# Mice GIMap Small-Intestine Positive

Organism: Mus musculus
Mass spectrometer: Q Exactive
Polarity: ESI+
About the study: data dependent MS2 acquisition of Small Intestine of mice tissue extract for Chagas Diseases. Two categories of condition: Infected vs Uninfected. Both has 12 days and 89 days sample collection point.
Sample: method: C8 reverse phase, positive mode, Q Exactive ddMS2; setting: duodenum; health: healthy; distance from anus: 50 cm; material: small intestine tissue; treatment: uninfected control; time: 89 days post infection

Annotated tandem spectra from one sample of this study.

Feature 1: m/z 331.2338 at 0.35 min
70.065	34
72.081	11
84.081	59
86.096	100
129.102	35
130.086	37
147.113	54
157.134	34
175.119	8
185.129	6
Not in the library, but it fragments like isoleucylisoleucyllysine (CCC(C)C(N)C(=O)NC(C(=O)NC(CCCCN)C(=O)O)C(C)CC) offset by -42.0470 = -C3H6. Ion C15H31N4O4+, neutral C15H30N4O4. The link is tentative.
Fragment ions: m/z 185.129 C9H17N2O2+ loss of C6H14N2O2; m/z 157.134 C8H17N2O+ loss of C7H14N2O3; m/z 147.113 C6H15N2O2+ loss of C9H16N2O2; m/z 130.086 C6H12NO2+; m/z 129.102 C6H13N2O+; m/z 86.096 C5H12N+; m/z 84.081 C5H10N+; m/z 72.081 C4H10N+; m/z 70.065 C4H8N+

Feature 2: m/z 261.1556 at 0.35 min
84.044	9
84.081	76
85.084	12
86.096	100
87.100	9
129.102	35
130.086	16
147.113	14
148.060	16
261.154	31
C10H21N4O4+; most likely C10H20N4O4 as [M+H]+. No structure assigned. Class: Carboxylic acids and derivatives. Confidence 0.99.
Fragment ions: m/z 261.154 C10H21N4O4+ (precursor); m/z 148.060 C5H10NO4+ loss of C5H11N3; m/z 147.113 C6H15N2O2+ loss of C4H6N2O2; m/z 130.086 C6H12NO2+ loss of C4H9N3O2; m/z 129.102 C6H13N2O+ loss of C4H8N2O3; m/z 86.096 C5H12N+ loss of C5H9N3O4; m/z 84.081 C5H10N+ loss of C5H11N3O4; m/z 84.044 C4H6NO+ loss of C6H15N3O3
Chance of each structure for C10H20N4O4 [M+H]+: Asparaginyl-Lysine, NCCCCC(NC(=O)C(N)CC(N)=O)C(=O)O (26%); glycylglycyllysine, NCCCCC(NC(=O)CNC(=O)CN)C(=O)O (4%); none of these (70%)

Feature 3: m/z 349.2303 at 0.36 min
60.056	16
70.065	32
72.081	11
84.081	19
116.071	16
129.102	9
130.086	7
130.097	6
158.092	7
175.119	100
Ion formula C12H29N8O4+; adduct and structure open. Class: Carboxylic acids and derivatives. Confidence 0.99.
Fragment ions: m/z 175.119 C6H15N4O2+ loss of C6H14N4O2; m/z 158.092 C6H12N3O2+ loss of C6H17N5O2; m/z 130.097 C5H12N3O+; m/z 130.086 C6H12NO2+; m/z 129.102 C6H13N2O+; m/z 116.071 C5H10NO2+; m/z 84.081 C5H10N+; m/z 72.081 C4H10N+; m/z 70.065 C4H8N+

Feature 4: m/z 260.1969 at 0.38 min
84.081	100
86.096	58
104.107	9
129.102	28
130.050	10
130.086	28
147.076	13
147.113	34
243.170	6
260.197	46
[M+H]+ of C12H25N3O3: H-Lys-Leu-OH, CC(C)CC(NC(=O)C(N)CCCCN)C(=O)O, or an isomer much like it. Class: Carboxylic acids and derivatives. Confidence 0.91.
Fragment ions: m/z 260.197 C12H26N3O3+ (precursor); m/z 243.170 C12H23N2O3+ loss of NH3; m/z 147.113 C6H15N2O2+ loss of C6H11NO; m/z 147.076 C5H11N2O3+ loss of C7H15N; m/z 130.086 C6H12NO2+ loss of C6H14N2O; m/z 130.050 C5H8NO3+ loss of C7H18N2; m/z 129.102 C6H13N2O+ loss of C6H13NO2; m/z 104.107 C5H14NO+ loss of C7H12N2O2; m/z 86.096 C5H12N+ loss of C7H14N2O3; m/z 84.081 C5H10N+ loss of C7H16N2O3
Chance of each structure for C12H25N3O3 [M+H]+: H-Lys-Leu-OH, CC(C)CC(NC(=O)C(N)CCCCN)C(=O)O (47%); Lysyl-Isoleucine, CCC(C)C(NC(=O)C(N)CCCCN)C(=O)O (4%); none of these (49%)

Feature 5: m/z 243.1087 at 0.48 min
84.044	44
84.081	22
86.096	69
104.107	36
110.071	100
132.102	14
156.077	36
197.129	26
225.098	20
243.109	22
Ion formula C9H15N4O4+; adduct and structure open. Class: Carboxylic acids and derivatives. Confidence 1.00.
Fragment ions: m/z 243.109 C9H15N4O4+ (precursor); m/z 225.098 C9H13N4O3+ loss of H2O; m/z 156.077 C6H10N3O2+ loss of C3H5NO2; m/z 132.102 C6H14NO2+ loss of C3HN3O2; m/z 110.071 C5H8N3+ loss of C4H7NO4; m/z 86.096 C5H12N+ loss of C4H3N3O4; m/z 84.081 C5H10N+ loss of C4H5N3O4; m/z 84.044 C4H6NO+ loss of C5H9N3O3

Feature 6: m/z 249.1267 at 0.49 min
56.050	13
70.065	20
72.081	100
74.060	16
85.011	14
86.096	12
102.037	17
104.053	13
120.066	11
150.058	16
C10H21N2O3S+; most likely C10H20N2O3S as [M+H]+. No structure assigned. Class: Carboxylic acids and derivatives. Confidence 0.96.
Fragment ions: m/z 150.058 C5H12NO2S+ loss of C5H9NO; m/z 120.066 C4H10NO3+ loss of C6H11NS; m/z 104.053 C4H10NS+ loss of C6H11NO3; m/z 102.037 C4H8NS+ loss of C6H13NO3; m/z 86.096 C5H12N+ loss of C5H9NO3S; m/z 85.011 C4H5S+ loss of C6H16N2O3; m/z 74.060 C3H8NO+ loss of C7H13NO2S; m/z 72.081 C4H10N+ loss of C6H11NO3S; m/z 70.065 C4H8N+ loss of C6H13NO3S; m/z 56.050 C3H6N+ loss of C7H15NO3S

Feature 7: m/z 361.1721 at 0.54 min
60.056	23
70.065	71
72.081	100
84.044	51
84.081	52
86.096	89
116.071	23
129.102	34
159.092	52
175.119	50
C14H25N4O7+; most likely C14H24N4O7 as [M+H]+. No structure assigned. Confidence 0.95.
Fragment ions: m/z 175.119 C6H15N4O2+ loss of C8H10O5; m/z 159.092 C10H11N2+; m/z 129.102 C6H13N2O+; m/z 116.071 C5H10NO2+; m/z 86.096 C5H12N+; m/z 84.081 C5H10N+; m/z 84.044 C4H6NO+; m/z 72.081 C4H10N+; m/z 70.065 C4H8N+

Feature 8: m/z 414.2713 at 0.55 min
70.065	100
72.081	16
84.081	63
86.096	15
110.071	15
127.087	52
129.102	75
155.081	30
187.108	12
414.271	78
C19H36N5O5+; most likely C19H35N5O5 as [M+H]+. No structure assigned. Class: Polypeptides. Confidence 0.97.
Fragment ions: m/z 414.271 C19H36N5O5+ (precursor); m/z 187.108 C8H15N2O3+; m/z 155.081 C7H11N2O2+; m/z 129.102 C6H13N2O+; m/z 127.087 C6H11N2O+; m/z 110.071 C5H8N3+; m/z 86.096 C5H12N+; m/z 84.081 C5H10N+; m/z 72.081 C4H10N+; m/z 70.065 C4H8N+
Chance of each structure for C19H35N5O5 [M+H]+: CC(C)CC(N)C(=O)NCC(=O)N1CCCC1C(=O)NC(CCCCN)C(=O)O (in silico) (13%); CCC(C)C(N)C(=O)NCC(=O)N1CCCC1C(=O)NC(CCCCN)C(=O)O (in silico) (6%); none of these (81%)

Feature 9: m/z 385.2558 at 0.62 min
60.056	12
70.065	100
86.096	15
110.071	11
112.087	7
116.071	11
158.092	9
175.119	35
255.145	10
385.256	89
C17H33N6O4+; most likely C17H32N6O4 as [M+H]+. No structure assigned. Class: Polypeptides. Confidence 1.00.
Fragment ions: m/z 385.256 C17H33N6O4+ (precursor); m/z 255.145 C11H19N4O3+ loss of C6H14N2O; m/z 175.119 C6H15N4O2+; m/z 158.092 C6H12N3O2+; m/z 116.071 C5H10NO2+; m/z 112.087 C5H10N3+; m/z 110.071 C5H8N3+; m/z 86.096 C5H12N+; m/z 70.065 C4H8N+
Chance of each structure for C17H32N6O4 [M+H]+: leucylprolylarginine, CC(C)CC(N)C(=O)N1CCCC1C(=O)NC(CCCN=C(N)N)C(=O)O (18%); Ile-Pro-Arg, CCC(C)C(N)C(=O)N1CCCC1C(=O)NC(CCCN=C(N)N)C(=O)O (12%); none of these (70%)

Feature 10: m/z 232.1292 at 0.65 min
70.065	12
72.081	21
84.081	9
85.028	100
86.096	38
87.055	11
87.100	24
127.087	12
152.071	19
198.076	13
C9H18N3O4+; most likely C9H17N3O4 as [M+H]+. No structure assigned. Class: Carboxylic acids and derivatives. Confidence 0.98.
Fragment ions: m/z 152.071 C8H10NO2+ loss of CH8N2O2; m/z 127.087 C6H11N2O+ loss of C3H7NO3; m/z 87.055 C3H7N2O+ loss of C6H11NO3; m/z 86.096 C5H12N+ loss of C4H6N2O4; m/z 85.028 C4H5O2+ loss of C5H13N3O2; m/z 84.081 C5H10N+ loss of C4H8N2O4; m/z 72.081 C4H10N+ loss of C5H8N2O4; m/z 70.065 C4H8N+ loss of C5H10N2O4
Chance of each structure for C9H17N3O4 [M+H]+: Asn-Val, CC(C)C(NC(=O)C(N)CC(N)=O)C(=O)O (41%); none of these (59%)

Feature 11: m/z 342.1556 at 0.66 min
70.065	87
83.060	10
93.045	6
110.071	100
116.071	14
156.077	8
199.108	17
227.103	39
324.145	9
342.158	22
Ion formula C17H20N5O3+; adduct and structure open. Class: Carboxylic acids and derivatives. Confidence 1.00.
Fragment ions: m/z 342.158 C17H20N5O3+ (precursor); m/z 324.145 C17H18N5O2+ loss of H2O; m/z 199.108 C9H15N2O3+ loss of C8H5N3; m/z 156.077 C6H10N3O2+ loss of C11H10N2O; m/z 116.071 C5H10NO2+; m/z 110.071 C5H8N3+; m/z 93.045 C5H5N2+; m/z 83.060 C4H7N2+; m/z 70.065 C4H8N+

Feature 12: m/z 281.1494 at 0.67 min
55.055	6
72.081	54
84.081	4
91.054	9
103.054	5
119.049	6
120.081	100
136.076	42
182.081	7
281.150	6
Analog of Valylphenylalanine (CC(C)C(N)C(=O)NC(Cc1ccccc1)C(=O)O); mass difference +15.9949, +O. That gives C14H20N2O4 ([M+H]+). The formula is firmer than the structure.
Fragment ions: m/z 281.150 C14H21N2O4+ (precursor); m/z 182.081 C9H12NO3+ loss of C5H9NO; m/z 136.076 C8H10NO+ loss of C6H11NO3; m/z 120.081 C8H10N+ loss of C6H11NO4; m/z 119.049 C8H7O+ loss of C6H14N2O3; m/z 103.054 C8H7+ loss of C6H14N2O4; m/z 91.054 C7H7+ loss of C7H14N2O4; m/z 72.081 C4H10N+

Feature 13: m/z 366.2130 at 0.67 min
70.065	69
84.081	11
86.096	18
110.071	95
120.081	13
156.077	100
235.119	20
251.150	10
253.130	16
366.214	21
C17H28N5O4+; most likely C17H27N5O4 as [M+H]+. No structure assigned. Confidence 0.97.
Fragment ions: m/z 366.214 C17H28N5O4+ (precursor); m/z 253.130 C11H17N4O3+ loss of C6H11NO; m/z 251.150 C12H19N4O2+ loss of C5H9NO2; m/z 235.119 C11H15N4O2+ loss of C6H13NO2; m/z 156.077 C6H10N3O2+; m/z 120.081 C8H10N+; m/z 110.071 C5H8N3+; m/z 86.096 C5H12N+; m/z 84.081 C5H10N+; m/z 70.065 C4H8N+
Chance of each structure for C17H27N5O4 [M+H]+: CC(C)CC(N)C(=O)N1CCCC1C(=O)NC(Cc1cnc[nH]1)C(=O)O (49%); CCC(C)C(N)C(=O)N1CCCC1C(=O)NC(Cc1cnc[nH]1)C(=O)O (6%); none of these (45%)

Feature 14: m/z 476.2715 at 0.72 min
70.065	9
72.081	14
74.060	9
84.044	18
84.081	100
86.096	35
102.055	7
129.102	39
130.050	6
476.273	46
Ion formula C20H38N5O8+; adduct and structure open. Confidence 0.96.
Fragment ions: m/z 476.273 C20H38N5O8+ (precursor); m/z 130.050 C5H8NO3+; m/z 129.102 C6H13N2O+; m/z 102.055 C4H8NO2+; m/z 86.096 C5H12N+; m/z 84.081 C5H10N+; m/z 84.044 C4H6NO+; m/z 74.060 C3H8NO+; m/z 72.081 C4H10N+; m/z 70.065 C4H8N+

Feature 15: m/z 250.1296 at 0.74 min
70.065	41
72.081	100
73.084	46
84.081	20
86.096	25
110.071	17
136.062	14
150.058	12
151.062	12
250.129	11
Ion formula C11H16N5O2+; adduct and structure open. This ion alone may not settle the call. Confidence 0.96.
Fragment ions: m/z 250.129 C11H16N5O2+ (precursor); m/z 151.062 C6H7N4O+ loss of C5H9NO; m/z 136.062 C5H6N5+ loss of C6H10O2; m/z 110.071 C5H8N3+ loss of C6H8N2O2; m/z 86.096 C5H12N+ loss of C6H4N4O2; m/z 84.081 C5H10N+ loss of C6H6N4O2; m/z 72.081 C4H10N+ loss of C7H6N4O2; m/z 70.065 C4H8N+ loss of C7H8N4O2

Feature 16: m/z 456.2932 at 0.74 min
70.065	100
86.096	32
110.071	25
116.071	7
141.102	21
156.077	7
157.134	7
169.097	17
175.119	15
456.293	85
Ion formula C20H38N7O5+; adduct and structure open. Class: Polypeptides. Confidence 0.96.
Fragment ions: m/z 456.293 C20H38N7O5+ (precursor); m/z 175.119 C6H15N4O2+; m/z 169.097 C8H13N2O2+; m/z 157.134 C8H17N2O+; m/z 156.077 C6H10N3O2+; m/z 141.102 C7H13N2O+; m/z 116.071 C5H10NO2+; m/z 110.071 C5H8N3+; m/z 86.096 C5H12N+; m/z 70.065 C4H8N+

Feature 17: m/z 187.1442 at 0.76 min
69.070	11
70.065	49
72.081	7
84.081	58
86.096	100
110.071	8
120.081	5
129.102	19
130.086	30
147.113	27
Ion formula C9H19N2O2+; adduct and structure open. Class: Carboxylic acids and derivatives. Confidence 0.98.
Fragment ions: m/z 147.113 C6H15N2O2+ loss of C3H4; m/z 130.086 C6H12NO2+ loss of C3H7N; m/z 129.102 C6H13N2O+ loss of C3H6O; m/z 120.081 C8H10N+ loss of CH9NO2; m/z 86.096 C5H12N+ loss of C4H7NO2; m/z 84.081 C5H10N+ loss of C4H9NO2; m/z 72.081 C4H10N+ loss of C5H9NO2; m/z 70.065 C4H8N+ loss of C5H11NO2; m/z 69.070 C5H9+ loss of C4H10N2O2

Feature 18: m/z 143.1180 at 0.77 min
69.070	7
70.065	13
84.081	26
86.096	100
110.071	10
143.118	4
Ion formula C7H15N2O+; adduct and structure open. May be an in-source fragment. Confidence 0.99.
Fragment ions: m/z 143.118 C7H15N2O+ (precursor); m/z 86.096 C5H12N+ loss of C2H3NO; m/z 84.081 C5H10N+ loss of C2H5NO; m/z 70.065 C4H8N+ loss of C3H7NO; m/z 69.070 C5H9+ loss of C2H6N2O

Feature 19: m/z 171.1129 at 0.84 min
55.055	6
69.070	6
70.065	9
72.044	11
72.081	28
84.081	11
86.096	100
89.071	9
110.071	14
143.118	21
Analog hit: Gly-Ile | CCC(C)C(NC(=O)CN)C(=O)O | [M+H]+ | delta -18.0106 | -H2O. That gives C8H15N2O2+. Treat the relationship as a lead only.
Fragment ions: m/z 143.118 C7H15N2O+ loss of CO; m/z 86.096 C5H12N+ loss of C3H3NO2; m/z 84.081 C5H10N+ loss of C3H5NO2; m/z 72.081 C4H10N+ loss of C4H5NO2; m/z 70.065 C4H8N+ loss of C4H7NO2; m/z 69.070 C5H9+ loss of C3H6N2O2; m/z 55.055 C4H7+ loss of C4H8N2O2

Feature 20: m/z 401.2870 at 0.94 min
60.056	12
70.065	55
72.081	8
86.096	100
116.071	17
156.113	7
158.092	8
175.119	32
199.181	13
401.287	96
[M+H]+ of C18H36N6O4: isoleucylleucylarginine, CCC(C)C(N)C(=O)NC(CC(C)C)C(=O)NC(CCCN=C(N)N)C(=O)O, or an isomer much like it. Class: Polypeptides. Confidence 0.98.
Fragment ions: m/z 401.287 C18H37N6O4+ (precursor); m/z 199.181 C11H23N2O+; m/z 175.119 C6H15N4O2+; m/z 158.092 C6H12N3O2+; m/z 156.113 C7H14N3O+; m/z 116.071 C5H10NO2+; m/z 86.096 C5H12N+; m/z 72.081 C4H10N+; m/z 70.065 C4H8N+
Chance of each structure for C18H36N6O4 [M+H]+: leucylleucylarginine, CC(C)CC(N)C(=O)NC(CC(C)C)C(=O)NC(CCCN=C(N)N)C(=O)O (30%); isoleucylleucylarginine, CCC(C)C(N)C(=O)NC(CC(C)C)C(=O)NC(CCCN=C(N)N)C(=O)O (4%); leucylisoleucylarginine, CCC(C)C(NC(=O)C(N)CC(C)C)C(=O)NC(CCCN=C(N)N)C(=O)O (3%); none of these (63%)
